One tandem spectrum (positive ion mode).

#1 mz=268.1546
268.155 (100) [C14H22NO4+ precursor]
251.140 (3)
250.145 (4) [C14H20NO3+ loss of H2O]
250.107 (5)
209.142 (3) [C12H19NO2+•]
208.133 (13) [C12H18NO2+ loss of C2H4O2]
190.123 (6) [C12H16NO+ loss of C2H6O3]
180.138 (9) [C11H18NO+ loss of C3H4O3]
162.128 (4) [C11H16N+ loss of C3H6O4]
151.039 (7) [C8H7O3+ loss of C6H15NO]
136.039 (7) [C7H6NO2+ loss of C7H16O2]
131.070 (4) [C6H11O3+ loss of C8H11NO]
116.107 (6) [C6H14NO+ loss of C8H8O3]
109.053 (3) [C6H7NO+•]
89.060 (3)
87.044 (15) [C4H7O2+ loss of C10H15NO2]
86.097 (6) [C5H12N+ loss of C9H10O4]
81.070 (3) [C6H9+ loss of C8H13NO4]
ID: The ion is C14H22NO4+. (p = 0.99). It comes off at 3.5 min.

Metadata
Source given for the study: environmental samples
Acquired on: Q Exactive
Study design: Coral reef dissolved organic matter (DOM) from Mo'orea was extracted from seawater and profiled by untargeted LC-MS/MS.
Method: Q Exactive LC-MS/MS, PPL extract
Setting: coral reef, Mo'orea
Material: seawater DOM (PPL extract)
Project: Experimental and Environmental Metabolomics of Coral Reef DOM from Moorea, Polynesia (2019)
